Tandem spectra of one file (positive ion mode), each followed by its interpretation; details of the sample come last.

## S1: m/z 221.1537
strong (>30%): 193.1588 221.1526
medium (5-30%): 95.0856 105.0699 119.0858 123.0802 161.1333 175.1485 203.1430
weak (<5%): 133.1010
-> Composition C14H21O2+; not identified further. (p = 1.00). Retention time: 3.7 min.
Peaks: m/z 221.1526 C14H21O2+ precursor; m/z 203.1430 C14H19O+ (H2O lost); m/z 193.1588 C13H21O+ (CO lost); m/z 175.1485 C13H19+ (CH2O2 lost); m/z 161.1333 C12H17+ (C2H4O2 lost); m/z 133.1010 C10H13+ (C4H8O2 lost); m/z 123.0802 C8H11O+ (C6H10O lost); m/z 119.0858 C9H11+; m/z 105.0699 C8H9+; m/z 95.0856 C7H11+

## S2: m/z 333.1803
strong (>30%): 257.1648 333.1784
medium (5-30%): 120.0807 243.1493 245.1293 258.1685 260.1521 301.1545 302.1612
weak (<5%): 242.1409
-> Likely formula C18H24N2O4 ([M+H]+, ion C18H25N2O4+). (p = 0.97). Retention time: 3.9 min.
Peaks: m/z 333.1784 C18H25N2O4+ precursor; m/z 301.1545 C17H21N2O3+ (CH4O lost); m/z 257.1648 C16H21N2O+ (C2H4O3 lost); m/z 245.1293 C14H17N2O2+ (C4H8O2 lost); m/z 243.1493 C15H19N2O+ (C3H6O3 lost); m/z 120.0807 C8H10N+

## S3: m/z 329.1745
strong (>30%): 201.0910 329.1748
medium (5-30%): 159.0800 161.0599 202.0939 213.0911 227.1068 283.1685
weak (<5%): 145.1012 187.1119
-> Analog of 1,4a-dimethyl-9-oxo-7-propan-2-yl-3,4,10,10a-tetrahydro-2H-phenanthrene-1-carboxylic acid (CC(C)c1ccc2c(c1)C(=O)CC1C(C)(C(=O)O)CCCC21C); mass difference +13.9793, +O -H2. Likely C20H24O4, observed as [M+H]+. Most simply CH2 oxidized to a carbonyl, position undetermined. The formula is firmer than the structure. Retention time: 3.9 min.
Peaks: m/z 329.1748 C20H25O4+ precursor; m/z 283.1685 C19H23O2+ (CH2O2 lost); m/z 227.1068 C15H15O2+; m/z 213.0911 C14H13O2+; m/z 201.0910 C13H13O2+; m/z 187.1119 C13H15O+; m/z 161.0599 C10H9O2+

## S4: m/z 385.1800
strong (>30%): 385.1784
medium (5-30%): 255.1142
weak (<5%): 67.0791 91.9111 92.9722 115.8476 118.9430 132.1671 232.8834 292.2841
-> Unknown. Retention time: 3.7 min.

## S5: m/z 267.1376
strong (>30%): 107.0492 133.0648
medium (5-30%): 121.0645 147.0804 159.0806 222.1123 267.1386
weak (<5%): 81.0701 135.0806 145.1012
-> Composition C18H19O2+; not identified further. (p = 1.00). Retention time: 3.7 min.
Peaks: m/z 267.1386 C18H19O2+ precursor; m/z 159.0806 C11H11O+; m/z 147.0804 C10H11O+; m/z 135.0806 C9H11O+; m/z 133.0648 C9H9O+; m/z 121.0645 C8H9O+; m/z 107.0492 C7H7O+

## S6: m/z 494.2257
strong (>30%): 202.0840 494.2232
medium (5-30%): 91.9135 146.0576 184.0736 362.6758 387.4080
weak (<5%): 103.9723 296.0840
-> Unknown. Retention time: 3.8 min.

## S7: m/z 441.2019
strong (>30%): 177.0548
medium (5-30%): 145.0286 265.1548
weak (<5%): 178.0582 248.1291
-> Level 2: Diferuloyl putrescine | C24H28N2O6 | [M+H]+ | COc1cc(C=CC(=O)NCCCCNC(=O)C=Cc2ccc(O)c(OC)c2)ccc1O. Retention time: 3.8 min.
Peaks: m/z 265.1548 C14H21N2O3+ (piece *NCCCCNC(=O)C=Cc1ccc(O)c(OC)c1); m/z 248.1291 C14H18NO3+ (piece *CCCCNC(=O)C=Cc1ccc(O)c(OC)c1); m/z 177.0548 C10H9O3+ feruloyl acylium; m/z 145.0286 C9H5O2+

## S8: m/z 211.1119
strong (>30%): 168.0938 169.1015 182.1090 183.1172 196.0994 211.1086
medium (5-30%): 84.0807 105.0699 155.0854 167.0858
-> The ion is best explained as C15H15O+. Retention time: 3.8 min.
Peaks: m/z 183.1172 C14H15+ (CO lost); m/z 182.1090 C14H14+•; m/z 169.1015 C13H13+ (C2H2O lost); m/z 168.0938 C13H12+•; m/z 167.0858 C13H11+ (C2H4O lost); m/z 155.0854 C12H11+ (C3H4O lost); m/z 105.0699 C8H9+

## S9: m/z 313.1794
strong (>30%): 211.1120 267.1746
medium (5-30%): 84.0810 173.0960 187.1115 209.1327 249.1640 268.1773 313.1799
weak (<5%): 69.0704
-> Composition C20H25O3+; not identified further. (p = 1.00). Retention time: 3.8 min.
Peaks: m/z 313.1799 C20H25O3+ precursor; m/z 267.1746 C19H23O+ (CH2O2 lost); m/z 249.1640 C19H21+ (CH2O2 + H2O lost); m/z 211.1120 C15H15O+; m/z 209.1327 C16H17+; m/z 187.1115 C13H15O+; m/z 173.0960 C12H13O+; m/z 69.0704 C5H9+

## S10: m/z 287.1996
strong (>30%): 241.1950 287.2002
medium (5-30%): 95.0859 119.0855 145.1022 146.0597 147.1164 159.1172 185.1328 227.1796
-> Composition C19H27O2+; not identified further. (p = 1.00). Retention time: 3.7 min.
Peaks: m/z 287.2002 C19H27O2+ precursor; m/z 241.1950 C18H25+ (CH2O2 lost); m/z 227.1796 C17H23+ (C2H4O2 lost); m/z 185.1328 C14H17+; m/z 159.1172 C12H15+; m/z 147.1164 C11H15+; m/z 145.1022 C11H13+; m/z 119.0855 C9H11+; m/z 95.0859 C7H11+

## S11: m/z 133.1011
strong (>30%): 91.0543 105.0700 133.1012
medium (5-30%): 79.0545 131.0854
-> Composition C10H13+; not identified further. (p = 1.00). Retention time: 3.9 min.
Peaks: m/z 133.1012 C10H13+ precursor; m/z 105.0700 C8H9+ (C2H4 lost); m/z 91.0543 C7H7+ (C3H6 lost); m/z 79.0545 C6H7+ (C4H6 lost)

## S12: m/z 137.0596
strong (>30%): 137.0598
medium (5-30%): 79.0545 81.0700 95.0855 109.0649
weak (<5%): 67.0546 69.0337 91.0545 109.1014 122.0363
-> Composition C8H9O2+; not identified further. (p = 1.00). Retention time: 3.9 min.
Peaks: m/z 137.0598 C8H9O2+ precursor; m/z 122.0363 C7H6O2+•; m/z 109.0649 C7H9O+ (CO lost); m/z 91.0545 C7H7+ (CH2O2 lost); m/z 81.0700 C6H9+ (C2O2 lost); m/z 79.0545 C6H7+ (C2H2O2 lost); m/z 69.0337 C4H5O+ (C4H4O lost); m/z 67.0546 C5H7+ (C3H2O2 lost)

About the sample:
Source: Mus musculus
Acquired on: Q Exactive
Study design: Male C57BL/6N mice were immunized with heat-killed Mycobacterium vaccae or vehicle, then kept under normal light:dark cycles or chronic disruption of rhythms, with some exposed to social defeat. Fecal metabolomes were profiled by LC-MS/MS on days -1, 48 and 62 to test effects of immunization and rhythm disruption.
Latitude and longitude as deposited: 40.10 N, 107.25 W
Method: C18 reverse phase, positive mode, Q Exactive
Material: feces
Strain: C57BL/6N
Treatment: vehicle (borate-buffered saline)
Setting: normal light:dark cycle
Time: day -1
Social defeat: SD
Data set: ONR Primary - Stool
Tags: GNPS, stool, sleep, metabolomics
